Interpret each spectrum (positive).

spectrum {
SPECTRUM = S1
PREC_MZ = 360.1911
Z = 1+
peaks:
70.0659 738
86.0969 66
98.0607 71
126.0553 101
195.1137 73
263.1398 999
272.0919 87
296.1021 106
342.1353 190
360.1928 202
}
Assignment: C19H26N3O4+; most likely C19H25N3O4 as [M+H]+. No structure assigned. Class: Polypeptides. It comes off at 631 s.
Possible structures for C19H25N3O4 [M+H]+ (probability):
- Pro-Pro-Phe, O=C(O)C(Cc1ccccc1)NC(=O)C1CCCN1C(=O)C1CCCN1: 46%
- not listed: 54%
Fragment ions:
- 360.1928 = C19H26N3O4+ precursor
- 272.0919 = C15H14NO4+ (loss of C4H12N2)
- 263.1398 = C14H19N2O3+ (loss of C5H7NO)
- 195.1137 = C10H15N2O2+
- 126.0553 = C6H8NO2+
- 98.0607 = C5H8NO+
- 86.0969 = C5H12N+
- 70.0659 = C4H8N+

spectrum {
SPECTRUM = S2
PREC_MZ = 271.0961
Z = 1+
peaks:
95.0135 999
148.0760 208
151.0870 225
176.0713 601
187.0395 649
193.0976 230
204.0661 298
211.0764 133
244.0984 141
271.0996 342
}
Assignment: Ion formula C16H15O4+; adduct and structure open. It comes off at 639 s.
Fragment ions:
- 271.0996 = C16H15O4+ precursor
- 211.0764 = C14H11O2+ (loss of C2H4O2)
- 187.0395 = C11H7O3+ (loss of C5H8O)
- 95.0135 = C5H3O2+

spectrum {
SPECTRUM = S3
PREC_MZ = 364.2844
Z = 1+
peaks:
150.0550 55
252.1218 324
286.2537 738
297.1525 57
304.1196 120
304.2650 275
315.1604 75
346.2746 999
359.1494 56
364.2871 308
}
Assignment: C22H38NO3+; most likely C22H37NO3 as [M+H]+. No structure assigned. It comes off at 631 s.
Fragment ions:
- 364.2871 = C22H38NO3+ precursor
- 346.2746 = C22H36NO2+ (loss of H2O)
- 304.2650 = C20H34NO+ (loss of C2H4O2)
- 286.2537 = C20H32N+ (loss of C2H6O3)
- 150.0550 = C8H8NO2+

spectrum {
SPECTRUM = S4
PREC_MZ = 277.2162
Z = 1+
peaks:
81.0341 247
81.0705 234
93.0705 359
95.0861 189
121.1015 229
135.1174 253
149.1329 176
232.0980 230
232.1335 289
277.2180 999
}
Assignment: Ion formula C18H29O2+; adduct and structure open. It comes off at 642 s.
Fragment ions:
- 277.2180 = C18H29O2+ precursor
- 149.1329 = C11H17+
- 135.1174 = C10H15+
- 121.1015 = C9H13+
- 95.0861 = C7H11+
- 93.0705 = C7H9+
- 81.0705 = C6H9+
- 81.0341 = C5H5O+

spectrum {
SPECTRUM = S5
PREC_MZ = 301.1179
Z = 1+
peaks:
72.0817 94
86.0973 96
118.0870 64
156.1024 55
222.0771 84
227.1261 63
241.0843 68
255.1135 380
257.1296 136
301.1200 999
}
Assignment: Ion formula C16H17N2O4+; adduct and structure open. It comes off at 620 s.
Fragment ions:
- 301.1200 = C16H17N2O4+ precursor
- 257.1296 = C15H17N2O2+ (loss of CO2)
- 255.1135 = C15H15N2O2+ (loss of CH2O2)
- 222.0771 = C11H12NO4+ (loss of C5H5N)
- 72.0817 = C4H10N+

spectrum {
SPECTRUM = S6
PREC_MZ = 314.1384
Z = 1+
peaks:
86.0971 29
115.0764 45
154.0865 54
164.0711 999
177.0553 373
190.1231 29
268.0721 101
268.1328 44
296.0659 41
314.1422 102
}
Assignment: C18H20NO4+; most likely C18H19NO4 as [M+H]+. No structure assigned. It comes off at 639 s.
Fragment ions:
- 314.1422 = C18H20NO4+ precursor
- 177.0553 = C10H9O3+
- 164.0711 = C9H10NO2+
- 154.0865 = C8H12NO2+
- 115.0764 = C6H11O2+

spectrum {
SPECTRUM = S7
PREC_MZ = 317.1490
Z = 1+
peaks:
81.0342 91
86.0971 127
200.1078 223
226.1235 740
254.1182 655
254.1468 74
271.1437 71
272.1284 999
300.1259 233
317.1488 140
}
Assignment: C17H21N2O4+; most likely C17H20N2O4 as [M+H]+. No structure assigned. It comes off at 627 s.
Fragment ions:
- 317.1488 = C17H21N2O4+ precursor
- 272.1284 = C16H18NO3+ (loss of CH3NO)
- 254.1182 = C16H16NO2+ (loss of CH5NO2)
- 226.1235 = C15H16NO+ (loss of C2H5NO3)
- 200.1078 = C13H14NO+
- 86.0971 = C5H12N+
- 81.0342 = C5H5O+

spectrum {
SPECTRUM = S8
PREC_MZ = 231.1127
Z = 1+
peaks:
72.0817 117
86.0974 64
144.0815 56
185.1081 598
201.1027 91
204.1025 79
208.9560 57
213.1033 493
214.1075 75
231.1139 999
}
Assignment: C13H15N2O2+; most likely C13H14N2O2 as [M+H]+. No structure assigned. It comes off at 638 s.
Fragment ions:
- 231.1139 = C13H15N2O2+ precursor
- 213.1033 = C13H13N2O+ (loss of H2O)
- 204.1025 = C12H14NO2+ (loss of HCN)
- 201.1027 = C12H13N2O+ (loss of CH2O)
- 185.1081 = C12H13N2+ (loss of CH2O2)
- 144.0815 = C10H10N+ (loss of C3H5NO2)
- 72.0817 = C4H10N+

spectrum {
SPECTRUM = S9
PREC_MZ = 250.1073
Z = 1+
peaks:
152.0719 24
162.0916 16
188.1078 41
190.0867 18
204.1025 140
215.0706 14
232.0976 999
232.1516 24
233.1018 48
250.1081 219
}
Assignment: Ion formula C13H16NO4+; adduct and structure open. It comes off at 640 s.
Fragment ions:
- 250.1081 = C13H16NO4+ precursor
- 232.0976 = C13H14NO3+ (loss of H2O)
- 204.1025 = C12H14NO2+ (loss of CH2O2)
- 188.1078 = C12H14NO+ (loss of CH2O3)

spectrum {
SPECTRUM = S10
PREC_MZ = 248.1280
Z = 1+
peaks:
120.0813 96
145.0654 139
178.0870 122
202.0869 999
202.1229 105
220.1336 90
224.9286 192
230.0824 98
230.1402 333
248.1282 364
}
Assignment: Ion formula C14H18NO3+; adduct and structure open. It comes off at 626 s.
Fragment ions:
- 248.1282 = C14H18NO3+ precursor
- 220.1336 = C13H18NO2+ (loss of CO)
- 202.1229 = C13H16NO+ (loss of CH2O2)
- 202.0869 = C12H12NO2+ (loss of C2H6O)
- 178.0870 = C10H12NO2+ (loss of C4H6O)
- 145.0654 = C10H9O+
- 120.0813 = C8H10N+

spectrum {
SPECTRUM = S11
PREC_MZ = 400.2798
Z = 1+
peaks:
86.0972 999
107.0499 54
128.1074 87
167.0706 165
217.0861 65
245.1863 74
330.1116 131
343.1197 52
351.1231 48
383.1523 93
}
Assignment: C20H38N3O5+; most likely C20H37N3O5 as [M+H]+. No structure assigned. Another ion of the same compound would help confirm this. It comes off at 653 s.
Fragment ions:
- 245.1863 = C12H25N2O3+
- 217.0861 = C13H13O3+
- 167.0706 = C9H11O3+
- 128.1074 = C7H14NO+
- 107.0499 = C7H7O+
- 86.0972 = C5H12N+

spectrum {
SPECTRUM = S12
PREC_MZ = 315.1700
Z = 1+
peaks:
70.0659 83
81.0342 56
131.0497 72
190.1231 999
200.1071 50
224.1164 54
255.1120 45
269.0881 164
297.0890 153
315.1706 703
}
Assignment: Ion formula C18H23N2O3+; adduct and structure open. It comes off at 628 s.
Fragment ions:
- 315.1706 = C18H23N2O3+ precursor
- 200.1071 = C13H14NO+
- 190.1231 = C12H16NO+
- 131.0497 = C9H7O+
- 81.0342 = C5H5O+
- 70.0659 = C4H8N+

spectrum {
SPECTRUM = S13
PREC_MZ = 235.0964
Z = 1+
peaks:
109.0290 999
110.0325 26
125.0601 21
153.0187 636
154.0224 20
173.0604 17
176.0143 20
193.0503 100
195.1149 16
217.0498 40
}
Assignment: C13H15O4+; most likely C13H14O4 as [M+H]+. No structure assigned. It comes off at 646 s.
Fragment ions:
- 193.0503 = C10H9O4+ (loss of C3H6)
- 153.0187 = C7H5O4+ (loss of C6H10)
- 109.0290 = C6H5O2+

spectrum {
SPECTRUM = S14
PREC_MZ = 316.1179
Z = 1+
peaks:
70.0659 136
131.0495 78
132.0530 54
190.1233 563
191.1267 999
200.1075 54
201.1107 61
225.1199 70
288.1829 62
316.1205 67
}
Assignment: No confident match or formula. It comes off at 625 s.

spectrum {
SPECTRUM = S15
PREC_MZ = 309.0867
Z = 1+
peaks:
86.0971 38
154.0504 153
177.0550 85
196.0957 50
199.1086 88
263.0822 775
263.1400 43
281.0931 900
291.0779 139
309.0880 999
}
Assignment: C17H13N2O4+; most likely C17H12N2O4 as [M+H]+. No structure assigned. It comes off at 635 s.
Possible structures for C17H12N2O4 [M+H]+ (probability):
- Flazin, O=C(O)c1cc2c([nH]c3ccccc32)c(-c2ccc(CO)o2)n1: 10%
- not listed: 90%
Fragment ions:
- 309.0880 = C17H13N2O4+ precursor
- 291.0779 = C17H11N2O3+ (loss of H2O)
- 281.0931 = C16H13N2O3+ (loss of CO)
- 263.0822 = C16H11N2O2+ (loss of CH2O2)
- 177.0550 = C10H9O3+
- 154.0504 = C7H8NO3+

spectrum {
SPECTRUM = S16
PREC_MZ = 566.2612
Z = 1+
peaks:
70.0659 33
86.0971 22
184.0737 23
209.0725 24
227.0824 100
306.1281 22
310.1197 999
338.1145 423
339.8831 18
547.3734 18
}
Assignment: C29H36N5O7+; most likely C29H35N5O7 as [M+H]+. No structure assigned. Class: Carboxylic acids and derivatives. It comes off at 650 s.
Possible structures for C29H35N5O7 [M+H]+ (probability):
- Cc1nc(C(=O)NC(CCC(=O)O)C(=O)NC(CC(C)C)C(=O)N2CCCC2C(=O)O)cc2c1[nH]c1ccccc12 (in silico): 7%
- CCC(C)C(NC(=O)C(CCC(=O)O)NC(=O)c1cc2c([nH]c3ccccc32)c(C)n1)C(=O)N1CCCC1C(=O)O (in silico): 7%
- not listed: 86%
Fragment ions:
- 338.1145 = C18H16N3O4+
- 310.1197 = C17H16N3O3+
- 227.0824 = C13H11N2O2+

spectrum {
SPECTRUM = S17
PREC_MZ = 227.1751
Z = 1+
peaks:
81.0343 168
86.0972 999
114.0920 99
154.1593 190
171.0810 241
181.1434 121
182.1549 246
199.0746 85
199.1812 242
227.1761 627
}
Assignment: C12H23N2O2+; most likely C12H22N2O2 as [M+H]+. No structure assigned. Class: Carboxylic acids and derivatives. It comes off at 634 s.
Fragment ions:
- 227.1761 = C12H23N2O2+ precursor
- 199.1812 = C11H23N2O+ (loss of CO)
- 182.1549 = C11H20NO+ (loss of CH3NO)
- 154.1593 = C10H20N+ (loss of C2H3NO2)
- 114.0920 = C6H12NO+
- 86.0972 = C5H12N+
- 81.0343 = C5H5O+

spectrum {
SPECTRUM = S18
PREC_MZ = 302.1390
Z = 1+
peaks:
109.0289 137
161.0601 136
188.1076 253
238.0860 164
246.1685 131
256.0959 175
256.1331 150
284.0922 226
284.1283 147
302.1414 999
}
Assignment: Ion formula C17H20NO4+; adduct and structure open. It comes off at 649 s.
Fragment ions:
- 302.1414 = C17H20NO4+ precursor
- 188.1076 = C12H14NO+
- 161.0601 = C10H9O2+
- 109.0289 = C6H5O2+

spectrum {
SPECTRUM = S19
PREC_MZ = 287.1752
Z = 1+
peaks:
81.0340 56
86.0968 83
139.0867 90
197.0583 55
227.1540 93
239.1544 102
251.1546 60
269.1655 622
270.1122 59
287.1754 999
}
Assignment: Ion formula probably C17H23N2O2+. It comes off at 641 s.
Fragment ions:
- 287.1754 = C17H23N2O2+ precursor
- 269.1655 = C17H21N2O+ (loss of H2O)
- 251.1546 = C17H19N2+ (loss of 2 H2O)
- 239.1544 = C16H19N2+ (loss of CH4O2)
- 139.0867 = C7H11N2O+
- 86.0968 = C5H12N+
- 81.0340 = C5H5O+

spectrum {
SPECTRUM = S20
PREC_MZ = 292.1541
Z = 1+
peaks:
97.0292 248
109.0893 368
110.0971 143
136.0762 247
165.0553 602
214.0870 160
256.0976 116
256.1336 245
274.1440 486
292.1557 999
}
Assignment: Ion formula C16H22NO4+; adduct and structure open. It comes off at 638 s.
Fragment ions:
- 292.1557 = C16H22NO4+ precursor
- 274.1440 = C16H20NO3+ (loss of H2O)
- 256.1336 = C16H18NO2+ (loss of 2 H2O)
- 214.0870 = C13H12NO2+ (loss of C3H10O2)
- 165.0553 = C9H9O3+
- 136.0762 = C8H10NO+
- 110.0971 = C7H12N+
- 97.0292 = C5H5O2+

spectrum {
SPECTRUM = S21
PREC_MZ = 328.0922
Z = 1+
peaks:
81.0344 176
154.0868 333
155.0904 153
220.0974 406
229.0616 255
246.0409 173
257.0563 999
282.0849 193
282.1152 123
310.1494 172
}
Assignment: Ion C16H14N3O5+; neutral C16H13N3O5, RDBE 12; structure open. It comes off at 623 s.
Fragment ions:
- 257.0563 = C13H9N2O4+ (loss of C3H5NO)
- 246.0409 = C12H8NO5+ (loss of C4H6N2)
- 229.0616 = C12H9N2O3+ (loss of C4H5NO2)
- 81.0344 = C5H5O+

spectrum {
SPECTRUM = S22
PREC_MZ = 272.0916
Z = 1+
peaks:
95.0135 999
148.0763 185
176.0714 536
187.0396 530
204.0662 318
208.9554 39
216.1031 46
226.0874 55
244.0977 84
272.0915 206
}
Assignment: C15H14NO4+; most likely C15H13NO4 as [M+H]+. No structure assigned. It comes off at 638 s.
Fragment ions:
- 272.0915 = C15H14NO4+ precursor
- 244.0977 = C14H14NO3+ (loss of CO)
- 226.0874 = C14H12NO2+ (loss of CH2O2)
- 216.1031 = C13H14NO2+ (loss of C2O2)
- 204.0662 = C11H10NO3+ (loss of C4H4O)
- 187.0396 = C11H7O3+ (loss of C4H7NO)
- 176.0714 = C10H10NO2+ (loss of C5H4O2)
- 148.0763 = C9H10NO+
- 95.0135 = C5H3O2+

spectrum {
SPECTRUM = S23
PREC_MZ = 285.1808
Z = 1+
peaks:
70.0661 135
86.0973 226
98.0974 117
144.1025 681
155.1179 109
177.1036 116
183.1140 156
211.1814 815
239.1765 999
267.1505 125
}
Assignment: C14H25N2O4+; most likely C14H24N2O4 as [M+H]+. No structure assigned. Class: Carboxylic acids and derivatives. It comes off at 638 s.
Fragment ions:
- 239.1765 = C13H23N2O2+ (loss of CH2O2)
- 211.1814 = C12H23N2O+ (loss of C2H2O3)
- 183.1140 = C9H15N2O2+
- 155.1179 = C8H15N2O+
- 144.1025 = C7H14NO2+
- 98.0974 = C6H12N+
- 86.0973 = C5H12N+
- 70.0661 = C4H8N+

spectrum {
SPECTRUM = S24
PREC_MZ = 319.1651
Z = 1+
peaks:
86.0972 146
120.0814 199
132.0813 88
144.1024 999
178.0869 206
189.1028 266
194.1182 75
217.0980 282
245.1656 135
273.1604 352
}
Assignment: Ion formula C17H23N2O4+; adduct and structure open. Class: Carboxylic acids and derivatives. It comes off at 644 s.
Fragment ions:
- 273.1604 = C16H21N2O2+ (loss of CH2O2)
- 245.1656 = C15H21N2O+ (loss of C2H2O3)
- 217.0980 = C12H13N2O2+
- 194.1182 = C11H16NO2+
- 189.1028 = C11H13N2O+
- 178.0869 = C10H12NO2+
- 144.1024 = C7H14NO2+
- 132.0813 = C9H10N+
- 120.0814 = C8H10N+
- 86.0972 = C5H12N+

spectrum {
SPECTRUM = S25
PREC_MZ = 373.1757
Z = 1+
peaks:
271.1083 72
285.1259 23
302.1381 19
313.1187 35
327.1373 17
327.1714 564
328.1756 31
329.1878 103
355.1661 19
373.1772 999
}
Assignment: Ion formula probably C20H25N2O5+. It comes off at 641 s.
Fragment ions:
- 373.1772 = C20H25N2O5+ precursor
- 329.1878 = C19H25N2O3+ (loss of CO2)
- 327.1714 = C19H23N2O3+ (loss of CH2O2)
- 313.1187 = C17H17N2O4+ (loss of C3H8O)
- 271.1083 = C15H15N2O3+

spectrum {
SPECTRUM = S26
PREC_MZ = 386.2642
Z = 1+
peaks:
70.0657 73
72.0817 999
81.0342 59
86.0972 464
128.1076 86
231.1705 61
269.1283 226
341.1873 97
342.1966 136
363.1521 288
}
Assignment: C19H36N3O5+; most likely C19H35N3O5 as [M+H]+. No structure assigned. It comes off at 636 s.
Fragment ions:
- 231.1705 = C11H23N2O3+
- 128.1076 = C7H14NO+
- 86.0972 = C5H12N+
- 81.0342 = C5H5O+
- 72.0817 = C4H10N+
- 70.0657 = C4H8N+

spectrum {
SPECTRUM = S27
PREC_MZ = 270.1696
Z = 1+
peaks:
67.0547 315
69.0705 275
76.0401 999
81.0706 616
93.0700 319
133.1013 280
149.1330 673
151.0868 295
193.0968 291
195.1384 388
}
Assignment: Ion formula C14H24NO4+; adduct and structure open. Class: Carboxylic acids and derivatives. It comes off at 622 s.
Fragment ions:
- 195.1384 = C12H19O2+ (loss of C2H5NO2)
- 149.1330 = C11H17+
- 133.1013 = C10H13+
- 93.0700 = C7H9+
- 81.0706 = C6H9+
- 76.0401 = C2H6NO2+
- 69.0705 = C5H9+
- 67.0547 = C5H7+

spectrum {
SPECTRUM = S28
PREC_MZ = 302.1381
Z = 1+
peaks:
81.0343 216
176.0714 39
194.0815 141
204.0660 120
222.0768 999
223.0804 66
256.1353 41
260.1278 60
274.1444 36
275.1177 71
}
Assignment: Ion formula C17H20NO4+; adduct and structure open. It comes off at 626 s.
Fragment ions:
- 256.1353 = C16H18NO2+ (loss of CH2O2)
- 222.0768 = C11H12NO4+ (loss of C6H8)
- 204.0660 = C11H10NO3+ (loss of C6H10O)
- 194.0815 = C10H12NO3+
- 81.0343 = C5H5O+

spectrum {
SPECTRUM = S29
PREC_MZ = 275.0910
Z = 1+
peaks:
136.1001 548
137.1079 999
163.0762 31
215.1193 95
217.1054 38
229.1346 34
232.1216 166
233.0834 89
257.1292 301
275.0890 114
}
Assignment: Unknown. It comes off at 647 s.

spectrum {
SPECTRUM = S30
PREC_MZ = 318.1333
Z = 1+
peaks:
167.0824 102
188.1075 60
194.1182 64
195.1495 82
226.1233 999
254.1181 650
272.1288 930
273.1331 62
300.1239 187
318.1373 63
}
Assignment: C17H20NO5+; most likely C17H19NO5 as [M+H]+. No structure assigned. Class: Carboxylic acids and derivatives. It comes off at 625 s.
Fragment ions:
- 318.1373 = C17H20NO5+ precursor
- 300.1239 = C17H18NO4+ (loss of H2O)
- 272.1288 = C16H18NO3+ (loss of CH2O2)
- 254.1181 = C16H16NO2+ (loss of CH2O2 + H2O)
- 226.1233 = C15H16NO+ (loss of C2H4O4)
- 194.1182 = C11H16NO2+
- 188.1075 = C12H14NO+

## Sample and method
Source given for the study: cereal vinegar sediment (food)
MS platform: Q Exactive HF-X
Method: positive mode, HSS T3, Q Exactive HF-X
Material: cereal vinegar sediment
Extract: 80% methanol
Dataset: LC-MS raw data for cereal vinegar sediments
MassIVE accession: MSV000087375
